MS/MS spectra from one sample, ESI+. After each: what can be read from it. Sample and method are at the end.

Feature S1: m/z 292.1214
67.055	4	C5H7+
71.086	17	C5H11+
76.022	10	C2H6NS+
79.055	6	C6H7+
93.070	7	C7H9+ (C5H13NO5S lost)
99.045	14	C5H7O2+ (C7H15NO3S lost)
99.081	26	C6H11O+ (C6H11NO4S lost)
105.001	6	C3H5O2S+ (C9H17NO3 lost)
107.086	23	C8H11+ (C4H11NO5S lost)
111.044	6	C6H7O2+ (C6H15NO3S lost)
117.070	6	C9H9+ (C3H13NO5S lost)
122.027	100	C3H8NO2S+ (C9H14O3 lost)
123.030	3
124.023	3
125.096	6	C8H13O+ (C4H9NO4S lost)
132.011	13	C4H6NO2S+ (C8H16O3 lost)
135.081	28	C9H11O+ (C3H11NO4S lost)
153.091	22	C9H13O2+ (C3H9NO3S lost)
171.102	37	C9H15O3+ (C3H7NO2S lost)
172.105	4
175.079	4
203.074	50	C9H15O3S+ (C3H7NO2 lost)
204.077	6
228.105	9	C11H18NO2S+ (CH2O2 + H2O lost)
256.100	4	C12H18NO3S+ (2 H2O lost)
274.111	23	C12H20NO4S+ (H2O lost)
275.114	3
292.121	19	C12H22NO5S+ (precursor)
Annotation: C12H22NO5S+; most likely C12H21NO5S as [M+H]+. No structure assigned. Likely class: Carboxylic acids and derivatives. Confidence 0.99. RT = 2.8 min

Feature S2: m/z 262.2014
71.050	11	C4H7O+ (C9H21NO3 lost)
85.065	8	C5H9O+ (C8H19NO3 lost)
93.070	5	C7H9+ (C6H19NO4 lost)
95.086	5	C7H11+ (C6H17NO4 lost)
99.045	10	C5H7O2+ (C8H21NO2 lost)
99.081	12	C6H11O+ (C7H17NO3 lost)
107.086	5	C8H11+ (C5H17NO4 lost)
109.102	100	C8H13+ (C5H15NO4 lost)
110.105	9
121.101	7	C9H13+ (C4H15NO4 lost)
123.081	19	C8H11O+ (C5H17NO3 lost)
123.117	4
125.096	4	C8H13O+ (C5H15NO3 lost)
127.076	10	C7H11O2+ (C6H17NO2 lost)
127.112	80	C8H15O+ (C5H13NO3 lost)
128.115	7
133.101	9	C10H13+ (C3H15NO4 lost)
139.112	5	C9H15O+ (C4H13NO3 lost)
149.133	11	C11H17+ (C2H11NO4 lost)
151.112	36	C10H15O+ (C3H13NO3 lost)
167.143	7	C11H19O+ (C2H9NO3 lost)
169.122	10	C10H17O2+ (C3H11NO2 lost)
173.133	10	C13H17+ (H11NO4 lost)
191.143	22	C13H19O+ (H9NO3 lost)
209.154	66	C13H21O2+ (2 H2O + NH3 lost)
210.157	12
227.164	90	C13H23O3+ (H2O + NH3 lost)
228.168	15
Annotation: C13H28NO4+; most likely C13H24O4 as [M+NH4]+. No structure assigned. Confidence 0.99. RT = 2.8 min.
Ranked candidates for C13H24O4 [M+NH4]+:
CC(=O)CCC(O)C1(C)CCC(C(C)(C)O)O1 (11%)
something else (89%)

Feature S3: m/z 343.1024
61.048	5
70.066	9
72.081	11
81.034	9	C5H5O+
86.097	8
87.045	10	C4H7O2+
89.060	9	C4H9O2+
93.876	6
95.086	10	C7H11+
99.045	7	C5H7O2+
105.034	8	C7H5O+
109.029	7	C6H5O2+
109.102	8	C8H13+
125.096	6	C8H13O+
133.086	10	C6H13O3+
143.107	5	C8H15O2+ (C7H4O7 lost)
153.091	6	C9H13O2+ (C6H6O7 lost)
157.922	5
163.075	9	C10H11O2+ (C5H8O7 lost)
181.050	100	C9H9O4+ (C6H10O5 lost)
182.053	10
183.102	8	C10H15O3+ (C5H4O6 lost)
192.994	5
210.843	6
225.792	5
299.094	18
325.092	9	C15H17O8+ (H2O lost)
327.089	19
Annotation: C15H19O9+; most likely C15H18O9 as [M+H]+. No structure assigned. Confidence 0.76. RT = 2.8 min

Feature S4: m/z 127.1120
55.055	9	C4H7+ (C4H8O lost)
58.066	5
67.055	31	C5H7+ (C3H8O lost)
67.936	4
69.071	39	C5H9+ (C3H6O lost)
71.050	13	C4H7O+ (C4H8 lost)
81.034	9
81.071	26	C6H9+ (C2H6O lost)
82.014	7
82.066	8
83.050	6	C5H7O+ (C3H8 lost)
83.086	9	C6H11+ (C2H4O lost)
84.045	5
84.960	28
85.065	6	C5H9O+ (C3H6 lost)
85.964	5
86.956	5
86.993	9
100.025	21
102.971	5
105.004	20
109.029	19
109.065	5
109.102	100	C8H13+ (H2O lost)
110.009	5
110.105	9
118.035	6
127.112	5	C8H15O+ (precursor)
Annotation: The ion is C8H15O+. Confidence 1.00. RT = 2.8 min.
Ranked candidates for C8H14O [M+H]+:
sulcatone, CC(=O)CCC=C(C)C (17%)
5-Octen-2-one, CCC=CCCC(C)=O (5%)
5-Methyl-5-hepten-2-one, CC=C(C)CCC(C)=O (5%)
something else (73%)

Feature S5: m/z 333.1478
67.055	7	C5H7+
69.071	6	C5H9+
86.006	20	C3H4NS+
93.070	7	C7H9+
95.086	5	C7H11+
97.011	19	C5H5S+
109.102	16	C8H13+
116.017	13	C4H6NOS+
119.086	12	C9H11+
137.096	42	C9H13O+ (C5H12N2O4S lost)
144.011	5	C5H6NO2S+ (C9H19NO3 lost)
154.123	21	C9H16NO+ (C5H9NO4S lost)
162.022	6	C5H8NO3S+ (C9H17NO2 lost)
169.068	19	C9H13OS+ (C5H12N2O4 lost)
172.133	17	C9H18NO2+ (C5H7NO3S lost)
177.073	6	C11H13S+ (C3H12N2O5 lost)
184.133	15	C10H18NO2+ (C4H7NO3S lost)
189.033	6	C6H9N2O3S+ (C8H16O2 lost)
195.084	16	C11H15OS+ (C3H10N2O4 lost)
212.110	61	C11H18NOS+ (C3H7NO4 lost)
213.114	8
230.121	37	C11H20NO2S+ (C3H5NO3 lost)
230.139	36	C11H20NO4+ (C3H5NOS lost)
231.125	5
240.105	18	C12H18NO2S+ (C2H7NO3 lost)
298.111	21	C14H20NO4S+ (H2O + NH3 lost)
315.137	7	C14H23N2O4S+ (H2O lost)
333.148	100	C14H25N2O5S+ (precursor)
Annotation: C14H25N2O5S+; most likely C14H24N2O5S as [M+H]+. No structure assigned. Likely class: Carboxylic acids and derivatives. Confidence 0.91. RT = 2.9 min.
Ranked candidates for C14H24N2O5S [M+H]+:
O=C(O)CCCCCCCC1NC(C(=O)NCC(=O)O)CS1 (in silico) (17%)
something else (83%)

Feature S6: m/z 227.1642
69.034	11	C4H5O+ (C9H18O2 lost)
71.050	23	C4H7O+ (C9H16O2 lost)
85.065	14	C5H9O+ (C8H14O2 lost)
93.070	12	C7H9+ (C6H14O3 lost)
95.086	9	C7H11+ (C6H12O3 lost)
99.045	26	C5H7O2+ (C8H16O lost)
99.081	20	C6H11O+ (C7H12O2 lost)
107.086	13	C8H11+ (C5H12O3 lost)
109.102	100	C8H13+ (C5H10O3 lost)
110.105	9
119.086	9	C9H11+ (C4H12O3 lost)
121.101	14	C9H13+ (C4H10O3 lost)
123.081	49	C8H11O+ (C5H12O2 lost)
125.096	50	C8H13O+ (C5H10O2 lost)
127.076	10	C7H11O2+ (C6H12O lost)
127.112	36	C8H15O+ (C5H8O2 lost)
133.101	23	C10H13+ (C3H10O3 lost)
135.081	8
149.133	18	C11H17+ (C2H6O3 lost)
151.112	63	C10H15O+ (C3H8O2 lost)
153.091	8	C9H13O2+ (C4H10O lost)
167.143	8	C11H19O+ (C2H4O2 lost)
169.122	9	C10H17O2+ (C3H6O lost)
173.133	19	C13H17+ (3 H2O lost)
191.143	24	C13H19O+ (2 H2O lost)
209.154	52	C13H21O2+ (H2O lost)
210.157	8
227.164	9	C13H23O3+ (precursor)
Annotation: The ion is C13H23O3+. Confidence 1.00. RT = 2.9 min

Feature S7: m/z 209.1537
69.034	10	C4H5O+ (C9H16O lost)
71.050	38	C4H7O+ (C9H14O lost)
81.071	11	C6H9+ (C7H12O2 lost)
85.065	21	C5H9O+ (C8H12O lost)
93.070	18	C7H9+ (C6H12O2 lost)
95.086	14	C7H11+ (C6H10O2 lost)
99.045	43	C5H7O2+ (C8H14 lost)
99.081	14	C6H11O+ (C7H10O lost)
105.070	15	C8H9+ (C5H12O2 lost)
107.086	17	C8H11+ (C5H10O2 lost)
109.065	14	C7H9O+ (C6H12O lost)
109.102	32	C8H13+ (C5H8O2 lost)
111.081	11	C7H11O+ (C6H10O lost)
119.086	14	C9H11+ (C4H10O2 lost)
121.101	14	C9H13+ (C4H8O2 lost)
123.081	95	C8H11O+ (C5H10O lost)
127.112	10	C8H15O+ (C5H6O lost)
131.086	12	C10H11+ (C3H10O2 lost)
133.101	42	C10H13+ (C3H8O2 lost)
135.081	13	C9H11O+ (C4H10O lost)
149.133	16	C11H17+ (C2H4O2 lost)
151.112	100	C10H15O+ (C3H6O lost)
152.115	9
153.091	14	C9H13O2+ (C4H8 lost)
167.143	9	C11H19O+ (C2H2O lost)
173.133	20	C13H17+ (2 H2O lost)
191.143	20	C13H19O+ (H2O lost)
209.154	31	C13H21O2+ (precursor)
Annotation: The ion is C13H21O2+. Confidence 1.00. RT = 2.9 min

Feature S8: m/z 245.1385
55.055	22	C4H7+ (C8H14O5 lost)
57.034	13	C3H5O+ (C9H16O4 lost)
67.055	14	C5H7+ (C7H14O5 lost)
69.034	7	C4H5O+ (C8H16O4 lost)
69.071	5	C5H9+ (C7H12O5 lost)
79.055	9	C6H7+ (C6H14O5 lost)
81.070	8	C6H9+ (C6H12O5 lost)
83.050	3
83.086	24	C6H11+ (C6H10O5 lost)
93.070	5	C7H9+ (C5H12O5 lost)
97.102	93	C7H13+ (C5H8O5 lost)
98.105	8
107.086	24	C8H11+ (C4H10O5 lost)
108.089	2
109.102	4
111.081	3
125.096	100	C8H13O+ (C4H8O4 lost)
126.100	10
135.081	9	C9H11O+ (C3H10O4 lost)
143.107	5	C8H15O2+ (C4H6O3 lost)
153.091	8	C9H13O2+ (C3H8O3 lost)
171.102	35	C9H15O3+ (C3H6O2 lost)
172.105	3
189.112	61	C9H17O4+ (C3H4O lost)
190.115	7
227.128	35	C12H19O4+ (H2O lost)
228.131	6
245.138	62	C12H21O5+ (precursor)
Annotation: The ion is C12H21O5+. Confidence 1.00. RT = 2.9 min

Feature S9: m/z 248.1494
55.055	5	C4H7+ (C7H15NO5 lost)
86.061	6
95.086	5	C7H11+ (C4H11NO5 lost)
97.102	8	C7H13+ (C4H9NO5 lost)
98.105	6
107.086	7	C8H11+ (C3H11NO5 lost)
121.101	5	C9H13+ (C2H9NO5 lost)
124.087	30
125.090	5
125.097	5	C8H13O+ (C3H9NO4 lost)
126.100	4
133.101	4	C10H13+ (CH9NO5 lost)
139.112	6	C9H15O+ (C2H7NO4 lost)
149.096	7	C10H13O+ (CH9NO4 lost)
167.107	100	C10H15O2+ (CH7NO3 lost)
168.110	15
177.091	9	C11H13O2+ (H9NO3 lost)
184.133	6	C10H18NO2+ (CH2O2 + H2O lost)
189.112	4	C9H17O4+ (C2H5NO lost)
195.102	40	C11H15O3+ (2 H2O + NH3 lost)
196.104	4
206.917	5
208.944	6
213.112	40	C11H17O4+ (H2O + NH3 lost)
214.116	6
224.927	26
226.923	9
226.954	5
Annotation: C11H22NO5+; most likely C11H18O5 as [M+NH4]+. No structure assigned. Confidence 0.92. RT = 2.9 min.
Ranked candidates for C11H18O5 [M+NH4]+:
3-oxoundecanedioic acid, O=C(O)CCCCCCCC(=O)CC(=O)O (in silico) (7%)
5-oxoundecanedioic acid, O=C(O)CCCCCC(=O)CCCC(=O)O (4%)
something else (89%)

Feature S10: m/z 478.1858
71.086	9	C5H11+
76.022	47	C2H6NS+
84.045	13	C4H6NO+
99.081	16	C6H11O+
107.086	10	C8H11+
116.017	7	C4H6NOS+
130.050	15	C5H8NO3+
135.081	20	C9H11O+
144.012	7	C5H6NO2S+
145.061	6	C5H9N2O3+
153.091	22	C9H13O2+
162.022	38	C5H8NO3S+
171.102	7	C9H15O3+
179.049	44	C5H11N2O3S+
189.033	6
203.074	23	C9H15O3S+
210.095	12	C11H16NOS+
228.105	31	C11H18NO2S+
233.060	11
246.116	13
256.101	7	C12H18NO3S+
285.127	9	C13H21N2O3S+ (C6H11NO6 lost)
313.122	19	C14H21N2O4S+ (C5H11NO5 lost)
314.125	6
331.132	100	C14H23N2O5S+ (C5H9NO4 lost)
332.136	21
349.143	10	C14H25N2O6S+ (C5H7NO3 lost)
403.153	14
Annotation: C19H32N3O9S+; most likely C19H31N3O9S as [M+H]+. No structure assigned. Likely class: Carboxylic acids and derivatives. Confidence 0.98. RT = 2.9 min.
Ranked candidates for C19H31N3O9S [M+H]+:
CCCCCC(=O)C(CC(=O)O)SCC(NC(=O)CCC(N)C(=O)O)C(=O)NCC(=O)O (in silico) (5%)
NC(CCC(=O)NC(CSC1CC(=O)OC1CCCCCO)C(=O)NCC(=O)O)C(=O)O (in silico) (4%)
CCCCCC(=O)CC(SCC(NC(=O)CCC(N)C(=O)O)C(=O)NCC(=O)O)C(=O)O (in silico) (3%)
something else (88%)

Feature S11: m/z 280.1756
55.055	6	C4H7+
67.055	4	C5H7+
69.034	3
79.055	3
81.071	2
83.086	8	C6H11+ (C6H15NO6 lost)
93.070	2
97.102	34	C7H13+ (C5H13NO6 lost)
98.105	3
107.086	8	C8H11+ (C4H15NO6 lost)
113.060	4	C6H9O2+ (C6H17NO4 lost)
125.096	50	C8H13O+ (C4H13NO5 lost)
126.100	5
135.081	5	C9H11O+ (C3H15NO5 lost)
143.107	4	C8H15O2+ (C4H11NO4 lost)
153.091	5	C9H13O2+ (C3H13NO4 lost)
171.102	28	C9H15O3+ (C3H11NO3 lost)
172.105	3
189.112	48	C9H17O4+ (C3H9NO2 lost)
190.116	5
227.128	100	C12H19O4+ (2 H2O + NH3 lost)
228.131	16
245.138	87	C12H21O5+ (H2O + NH3 lost)
246.142	13
Annotation: C12H26NO6+; most likely C12H22O6 as [M+NH4]+. No structure assigned. Confidence 1.00. RT = 2.9 min

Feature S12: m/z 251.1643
59.050	8	C3H7O+ (C12H16O2 lost)
67.055	6	C5H7+ (C10H16O3 lost)
81.070	7	C6H9+ (C9H14O3 lost)
85.065	25	C5H9O+ (C10H14O2 lost)
93.070	37	C7H9+ (C8H14O3 lost)
95.086	12	C7H11+ (C8H12O3 lost)
99.045	11	C5H7O2+ (C10H16O lost)
101.060	100	C5H9O2+ (C10H14O lost)
105.070	10	C8H9+ (C7H14O3 lost)
107.086	15	C8H11+ (C7H12O3 lost)
109.065	15	C7H9O+ (C8H14O2 lost)
111.081	19	C7H11O+ (C8H12O2 lost)
113.060	7	C6H9O2+ (C9H14O lost)
114.067	8
123.081	26	C8H11O+ (C7H12O2 lost)
125.096	21	C8H13O+ (C7H10O2 lost)
133.101	39	C10H13+ (C5H10O3 lost)
134.105	7
135.081	11	C9H11O+ (C6H12O2 lost)
147.117	7	C11H15+ (C4H8O3 lost)
151.112	22	C10H15O+ (C5H8O2 lost)
169.122	53	C10H17O2+ (C5H6O lost)
175.112	19	C12H15O+ (C3H8O2 lost)
193.123	12	C12H17O2+ (C3H6O lost)
211.941	11
215.143	8	C15H19O+ (2 H2O lost)
233.154	20	C15H21O2+ (H2O lost)
251.164	55	C15H23O3+ (precursor)
Annotation: The ion is C15H23O3+. Confidence 1.00. RT = 3.0 min

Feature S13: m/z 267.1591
93.070	7	C7H9+ (C8H14O4 lost)
95.086	6	C7H11+ (C8H12O4 lost)
99.045	11	C5H7O2+ (C10H16O2 lost)
100.022	8
101.060	10	C5H9O2+ (C10H14O2 lost)
107.086	10	C8H11+ (C7H12O4 lost)
109.065	5	C7H9O+ (C8H14O3 lost)
111.081	7	C7H11O+ (C8H12O3 lost)
121.101	14	C9H13+ (C6H10O4 lost)
123.081	14	C8H11O+ (C7H12O3 lost)
125.060	11	C7H9O2+ (C8H14O2 lost)
125.096	8	C8H13O+ (C7H10O3 lost)
131.086	5	C10H11+ (C5H12O4 lost)
139.112	7	C9H15O+ (C6H8O3 lost)
145.101	6	C11H13+ (C4H10O4 lost)
146.027	11
149.096	19	C10H13O+ (C5H10O3 lost)
163.112	9	C11H15O+ (C4H8O3 lost)
167.107	18	C10H15O2+ (C5H8O2 lost)
171.117	6	C13H15+ (C2H8O4 lost)
189.127	10	C13H17O+ (C2H6O3 lost)
191.107	17	C12H15O2+ (C3H8O2 lost)
207.138	8	C13H19O2+ (C2H4O2 lost)
209.117	100	C12H17O3+ (C3H6O lost)
210.121	16
231.138	10	C15H19O2+ (2 H2O lost)
249.149	26	C15H21O3+ (H2O lost)
267.159	32	C15H23O4+ (precursor)
Annotation: The ion is C15H23O4+. Confidence 1.00. RT = 3.0 min

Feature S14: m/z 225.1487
71.050	12	C4H7O+ (C9H14O2 lost)
93.070	8	C7H9+ (C6H12O3 lost)
95.086	10	C7H11+ (C6H10O3 lost)
99.045	24	C5H7O2+ (C8H14O lost)
107.086	9	C8H11+ (C5H10O3 lost)
109.065	8	C7H9O+ (C6H12O2 lost)
109.102	8	C8H13+ (C5H8O3 lost)
113.964	8
114.957	6
117.980	9
119.086	6	C9H11+ (C4H10O3 lost)
121.101	7	C9H13+ (C4H8O3 lost)
123.081	8	C8H11O+ (C5H10O2 lost)
135.081	7	C9H11O+ (C4H10O2 lost)
135.117	6	C10H15+ (C3H6O3 lost)
137.096	27	C9H13O+ (C4H8O2 lost)
147.117	7	C11H15+ (C2H6O3 lost)
149.096	19	C10H13O+ (C3H8O2 lost)
161.970	14
162.007	7
163.112	11	C11H15O+ (C2H6O2 lost)
165.128	9	C11H17O+ (C2H4O2 lost)
167.107	6	C10H15O2+ (C3H6O lost)
189.127	13	C13H17O+ (2 H2O lost)
207.138	100	C13H19O2+ (H2O lost)
208.132	5
208.142	18
225.149	7	C13H21O3+ (precursor)
Annotation: The ion is C13H21O3+. Confidence 1.00. RT = 3.0 min

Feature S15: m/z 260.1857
71.050	6	C4H7O+ (C9H19NO3 lost)
98.985	9
99.045	10	C5H7O2+ (C8H19NO2 lost)
99.081	5	C6H11O+ (C7H15NO3 lost)
100.113	8
109.029	5	C6H5O2+ (C7H21NO2 lost)
109.101	4	C8H13+ (C5H13NO4 lost)
113.060	4	C6H9O2+ (C7H17NO2 lost)
115.058	4
127.076	7	C7H11O2+ (C6H15NO2 lost)
133.101	6	C10H13+ (C3H13NO4 lost)
137.096	23	C9H13O+ (C4H13NO3 lost)
139.112	4	C9H15O+ (C4H11NO3 lost)
147.117	5	C11H15+ (C2H11NO4 lost)
149.096	11	C10H13O+ (C3H13NO3 lost)
158.100	16
158.118	11	C8H16NO2+ (C5H10O2 lost)
165.128	6	C11H17O+ (C2H9NO3 lost)
167.107	4	C10H15O2+ (C3H11NO2 lost)
189.128	10	C13H17O+ (H9NO3 lost)
190.131	4
197.117	5	C11H17O3+ (C2H9NO lost)
207.138	100	C13H19O2+ (2 H2O + NH3 lost)
208.142	11
225.149	67	C13H21O3+ (H2O + NH3 lost)
226.152	8
237.908	6
244.100	5
Annotation: C13H26NO4+; most likely C13H22O4 as [M+NH4]+. No structure assigned. Confidence 0.98. RT = 3.0 min.
Ranked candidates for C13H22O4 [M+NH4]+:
CC(=O)CCC(=O)CCCCCCCC(=O)O (in silico) (15%)
something else (85%)

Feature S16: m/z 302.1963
95.086	8	C7H11+
99.045	16	C5H7O2+
101.060	7	C5H9O2+
109.065	7	C7H9O+ (C8H19NO4 lost)
111.081	10	C7H11O+ (C8H17NO4 lost)
121.101	10	C9H13+ (C6H15NO5 lost)
123.081	14	C8H11O+ (C7H17NO4 lost)
127.076	14	C7H11O2+ (C8H17NO3 lost)
141.091	12	C8H13O2+ (C7H15NO3 lost)
149.096	15	C10H13O+ (C5H15NO4 lost)
163.112	12	C11H15O+ (C4H13NO4 lost)
167.107	27	C10H15O2+ (C5H13NO3 lost)
181.122	12	C11H17O2+ (C4H11NO3 lost)
189.127	13	C13H17O+ (C2H11NO4 lost)
191.107	17	C12H15O2+ (C3H13NO3 lost)
197.118	7	C11H17O3+ (C4H11NO2 lost)
207.138	14	C13H19O2+ (C2H9NO3 lost)
209.117	87	C12H17O3+ (C3H11NO2 lost)
210.121	12
213.128	7	C15H17O+ (H11NO4 lost)
231.138	17	C15H19O2+ (H9NO3 lost)
249.149	61	C15H21O3+ (2 H2O + NH3 lost)
249.184	11
250.152	15
261.042	53
267.159	100	C15H23O4+ (H2O + NH3 lost)
267.195	11
268.163	16
Annotation: C15H28NO5+; most likely C15H24O5 as [M+NH4]+. No structure assigned. Confidence 0.96. RT = 3.0 min

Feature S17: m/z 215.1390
56.050	8	C3H6N+ (C7H13NO3 lost)
67.055	5	C5H7+ (C5H12N2O3 lost)
69.071	4
81.070	2
93.070	2
95.086	5	C7H11+ (C3H8N2O3 lost)
109.102	16	C8H13+ (C2H6N2O3 lost)
111.117	2
119.086	4
133.101	2
136.112	2
137.096	9	C9H13O+ (CH6N2O2 lost)
154.123	100	C9H16NO+ (CH3NO2 lost)
155.126	11
170.118	5	C9H16NO2+ (CH3NO lost)
172.133	17	C9H18NO2+ (HNCO lost)
173.117	2
Annotation: C10H19N2O3+; most likely C10H18N2O3 as [M+H]+. No structure assigned. Confidence 0.93. RT = 3.0 min.
Ranked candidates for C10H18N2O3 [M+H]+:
Dethiobiotin, CC1NC(=O)NC1CCCCCC(=O)O (19%)
2-[1-[(carbamoylamino)methyl]cyclohexyl]acetic acid, NC(=O)NCC1(CC(=O)O)CCCCC1 (4%)
something else (77%)

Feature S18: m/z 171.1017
55.019	8	C3H3O+ (C6H12O2 lost)
55.055	90	C4H7+ (C5H8O3 lost)
56.058	5
59.050	3
67.055	28	C5H7+ (C4H8O3 lost)
69.034	9	C4H5O+ (C5H10O2 lost)
69.071	16	C5H9+ (C4H6O3 lost)
79.055	20	C6H7+ (C3H8O3 lost)
81.071	20	C6H9+ (C3H6O3 lost)
83.050	5	C5H7O+ (C4H8O2 lost)
83.086	59	C6H11+ (C3H4O3 lost)
84.090	4
91.055	3
93.070	5	C7H9+ (C2H6O3 lost)
95.086	3
97.102	100	C7H13+ (C2H2O3 lost)
98.105	8
101.097	3
107.086	24	C8H11+ (CH2O2 + H2O lost)
108.089	2
109.102	26	C8H13+ (CH2O3 lost)
111.081	4	C7H11O+ (C2H4O2 lost)
125.096	29	C8H13O+ (CH2O2 lost)
126.100	3
130.967	10
135.081	3
148.977	10
155.107	5
Annotation: The ion is C9H15O3+. Likely class: Lactones. Confidence 1.00. RT = 3.0 min

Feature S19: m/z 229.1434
57.034	8	C3H5O+ (C9H16O3 lost)
67.055	57	C5H7+ (C7H14O4 lost)
81.071	15	C6H9+ (C6H12O4 lost)
83.086	9	C6H11+ (C6H10O4 lost)
85.065	8	C5H9O+ (C7H12O3 lost)
91.888	9
93.070	9	C7H9+ (C5H12O4 lost)
95.086	8	C7H11+ (C5H10O4 lost)
107.086	9	C8H11+ (C4H10O4 lost)
109.065	33	C7H9O+ (C5H12O3 lost)
109.102	100	C8H13+ (C4H8O4 lost)
119.086	15	C9H11+ (C3H10O4 lost)
123.081	10	C8H11O+ (C4H10O3 lost)
125.096	12	C8H13O+ (C4H8O3 lost)
128.951	8
133.102	9	C10H13+ (C2H8O4 lost)
135.081	8	C9H11O+ (C3H10O3 lost)
137.096	10	C9H13O+ (C3H8O3 lost)
151.112	9	C10H15O+ (C2H6O3 lost)
153.091	13	C9H13O2+ (C3H8O2 lost)
155.107	15	C9H15O2+ (C3H6O2 lost)
169.086	11	C9H13O3+ (C3H8O lost)
171.102	9	C9H15O3+ (C3H6O lost)
173.118	14	C9H17O3+ (C3H4O lost)
186.149	11
193.122	9	C12H17O2+ (2 H2O lost)
195.138	9
229.143	47	C12H21O4+ (precursor)
Annotation: C12H21O4+; most likely C12H20O4 as [M+H]+. No structure assigned. Confidence 0.91. RT = 3.1 min

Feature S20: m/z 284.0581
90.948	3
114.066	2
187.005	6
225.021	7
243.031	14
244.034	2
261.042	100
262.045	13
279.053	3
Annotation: Unknown. RT = 3.1 min

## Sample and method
Organism: Homo sapiens
MS platform: Q Exactive
Study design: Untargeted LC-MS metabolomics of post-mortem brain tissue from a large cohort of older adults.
Material: brain tissue
Project: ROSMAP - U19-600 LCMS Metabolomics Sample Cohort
Keywords: brain
